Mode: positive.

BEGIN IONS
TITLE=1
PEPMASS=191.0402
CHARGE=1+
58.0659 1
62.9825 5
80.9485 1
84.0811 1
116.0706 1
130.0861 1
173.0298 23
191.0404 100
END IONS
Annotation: No confident match or formula. Retention time: 18 s.

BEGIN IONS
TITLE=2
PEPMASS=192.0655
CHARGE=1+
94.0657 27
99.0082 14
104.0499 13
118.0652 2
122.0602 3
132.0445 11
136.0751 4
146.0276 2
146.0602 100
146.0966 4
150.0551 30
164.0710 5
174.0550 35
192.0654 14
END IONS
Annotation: Ion formula C10H10NO3+; adduct and structure open. Retention time: 32 s.
Peaks: 192.0654 C10H10NO3+ precursor; 174.0550 C10H8NO2+; 164.0710 C9H10NO2+; 150.0551 C8H8NO2+; 146.0602 C9H8NO+; 132.0445 C8H6NO+; 104.0499 C7H6N+; 99.0082 C4H3O3+; 94.0657 C6H8N+

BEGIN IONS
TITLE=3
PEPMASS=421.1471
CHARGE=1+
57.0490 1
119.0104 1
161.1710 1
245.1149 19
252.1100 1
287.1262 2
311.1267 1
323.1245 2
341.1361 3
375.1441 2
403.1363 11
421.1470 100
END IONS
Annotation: Likely formula C19H26O9 ([M+Na]+, ion C19H26NaO9+). Retention time: 189 s.
Peaks: 421.1470 C19H26NaO9+ precursor; 403.1363 C19H24NaO8+; 341.1361 C18H22NaO5+; 311.1267 C17H20NaO4+; 287.1262 C15H20NaO4+; 245.1149 C13H18NaO3+; 119.0104 C5H4NaO2+

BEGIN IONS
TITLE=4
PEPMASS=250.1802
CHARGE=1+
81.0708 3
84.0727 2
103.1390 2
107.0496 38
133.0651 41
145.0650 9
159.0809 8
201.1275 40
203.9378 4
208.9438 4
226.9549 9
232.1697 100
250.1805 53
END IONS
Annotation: C15H23NO2, seen as [M+H]+. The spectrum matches N,O-Didesvenlafaxine, CNCC(c1ccc(O)cc1)C1(O)CCCCC1 (MSI level 2). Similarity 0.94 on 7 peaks. Retention time: 151 s.
Peaks: 250.1805 C15H24NO2+ precursor; 232.1697 C15H22NO+; 201.1275 C14H17O+; 133.0651 C9H9O+; 107.0496 C7H7O+; 81.0708 C6H9+

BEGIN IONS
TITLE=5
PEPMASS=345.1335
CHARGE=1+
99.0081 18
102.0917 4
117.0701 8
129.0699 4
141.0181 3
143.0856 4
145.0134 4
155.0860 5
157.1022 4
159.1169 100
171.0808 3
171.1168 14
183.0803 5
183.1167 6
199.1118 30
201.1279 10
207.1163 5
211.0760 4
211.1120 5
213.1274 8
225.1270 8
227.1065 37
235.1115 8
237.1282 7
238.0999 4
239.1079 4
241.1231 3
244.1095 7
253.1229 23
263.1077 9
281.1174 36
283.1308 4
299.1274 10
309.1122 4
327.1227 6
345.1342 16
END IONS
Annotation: Ion formula C19H21O6+; adduct and structure open. Retention time: 191 s.
Peaks: 345.1342 C19H21O6+ precursor; 327.1227 C19H19O5+; 309.1122 C19H17O4+; 281.1174 C18H17O3+; 263.1077 C18H15O2+; 253.1229 C17H17O2+; 237.1282 C17H17O+; 235.1115 C17H15O+; 227.1065 C15H15O2+; 225.1270 C16H17O+; 213.1274 C15H17O+; 211.1120 C15H15O+; 207.1163 C16H15+; 201.1279 C14H17O+; 199.1118 C14H15O+; 183.1167 C14H15+; 183.0803 C13H11O+; 171.1168 C13H15+; 159.1169 C12H15+; 155.0860 C12H11+; 143.0856 C11H11+; 129.0699 C10H9+; 117.0701 C9H9+; 99.0081 C4H3O3+

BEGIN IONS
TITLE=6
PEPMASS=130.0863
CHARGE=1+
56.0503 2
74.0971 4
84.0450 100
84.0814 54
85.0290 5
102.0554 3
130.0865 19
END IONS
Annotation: Ion formula C6H12NO2+; adduct and structure open. Retention time: 16 s.
Peaks: 130.0865 C6H12NO2+ precursor; 85.0290 C4H5O2+; 84.0814 C5H10N+; 84.0450 C4H6NO+; 74.0971 C4H12N+

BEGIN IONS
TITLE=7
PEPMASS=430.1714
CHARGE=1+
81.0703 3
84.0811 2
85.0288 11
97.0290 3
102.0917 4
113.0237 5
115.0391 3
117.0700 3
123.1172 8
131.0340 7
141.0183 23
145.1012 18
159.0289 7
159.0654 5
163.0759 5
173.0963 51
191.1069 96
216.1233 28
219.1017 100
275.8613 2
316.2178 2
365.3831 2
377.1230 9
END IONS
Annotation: Ion formula C19H28NO10+; adduct and structure open. Retention time: 194 s.
Peaks: 377.1230 C19H21O8+; 219.1017 C13H15O3+; 216.1233 C10H18NO4+; 191.1069 C12H15O2+; 173.0963 C12H13O+; 163.0759 C10H11O2+; 159.0654 C7H11O4+; 159.0289 C6H7O5+; 145.1012 C11H13+; 141.0183 C6H5O4+; 131.0340 C5H7O4+; 123.1172 C9H15+; 113.0237 C5H5O3+; 85.0288 C4H5O2+

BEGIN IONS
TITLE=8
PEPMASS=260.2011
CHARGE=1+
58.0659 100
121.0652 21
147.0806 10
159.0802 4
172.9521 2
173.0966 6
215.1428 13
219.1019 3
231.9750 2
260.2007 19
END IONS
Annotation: Ion formula C17H26NO+; adduct and structure open. Likely class: Phenol ethers. Retention time: 203 s.
Peaks: 260.2007 C17H26NO+ precursor; 215.1428 C15H19O+; 173.0966 C12H13O+; 147.0806 C10H11O+; 121.0652 C8H9O+; 58.0659 C3H8N+

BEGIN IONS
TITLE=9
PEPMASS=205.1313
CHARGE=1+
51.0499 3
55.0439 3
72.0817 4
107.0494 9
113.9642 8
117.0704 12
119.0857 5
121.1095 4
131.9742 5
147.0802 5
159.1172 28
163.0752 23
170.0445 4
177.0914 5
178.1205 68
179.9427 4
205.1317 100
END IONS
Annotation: Likely formula C10H18N2O ([M+Na]+, ion C10H18N2NaO+). Another ion of the same compound would help confirm this. Retention time: 204 s.
Peaks: 205.1317 C10H18N2NaO+ precursor; 178.1205 C9H17NNaO+; 119.0857 C9H11+; 117.0704 C9H9+; 107.0494 C7H7O+; 72.0817 C4H10N+

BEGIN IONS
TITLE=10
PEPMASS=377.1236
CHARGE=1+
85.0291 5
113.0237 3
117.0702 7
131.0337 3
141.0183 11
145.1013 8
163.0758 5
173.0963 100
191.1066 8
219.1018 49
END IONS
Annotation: Best ion formula, uncertain: C19H21O8+. Retention time: 194 s.
Peaks: 219.1018 C13H15O3+; 191.1066 C12H15O2+; 173.0963 C12H13O+; 163.0758 C10H11O2+; 145.1013 C11H13+; 141.0183 C6H5O4+; 117.0702 C9H9+; 85.0291 C4H5O2+

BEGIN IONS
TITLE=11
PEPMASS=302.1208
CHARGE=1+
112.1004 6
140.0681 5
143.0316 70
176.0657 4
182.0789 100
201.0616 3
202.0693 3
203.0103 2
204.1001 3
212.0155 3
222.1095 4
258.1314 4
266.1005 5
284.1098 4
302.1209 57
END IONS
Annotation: Likely formula C11H21NO7 ([M+Na]+, ion C11H21NNaO7+). Another ion of the same compound would help confirm this. Retention time: 24 s.
Peaks: 302.1209 C11H21NNaO7+ precursor; 182.0789 C7H13NNaO3+; 143.0316 C4H8NaO4+; 140.0681 C5H11NNaO2+

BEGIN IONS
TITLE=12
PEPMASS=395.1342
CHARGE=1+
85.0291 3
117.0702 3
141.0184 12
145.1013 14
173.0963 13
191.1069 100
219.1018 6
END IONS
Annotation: Ion formula C19H23O9+; adduct and structure open. Retention time: 195 s.
Structure candidates for C19H24O10 [M+H-H2O]+, most likely first: CC(Cc1ccc(C(C)C(=O)OC2OC(C(=O)O)C(O)C(O)C2O)cc1)C(=O)O: 0.30; none of these: 0.70
Peaks: 219.1018 C13H15O3+; 191.1069 C12H15O2+; 173.0963 C12H13O+; 145.1013 C11H13+; 141.0184 C6H5O4+

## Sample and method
Source: Homo sapiens
Instrument: Q Exactive
Study design: Human plasma and cerebrospinal fluid were profiled by untargeted LC-MS/MS to study metabolic differences linked to Alzheimer's disease. Samples come from subjects classed as healthy or chronic illness, with CSF and plasma from many of the same people.
Sample: method: C18 reverse phase, positive mode, Q Exactive; material: blood plasma; clinical group: Alzheimer's disease or chronic illness; extract: methanol-water (4:1)
Data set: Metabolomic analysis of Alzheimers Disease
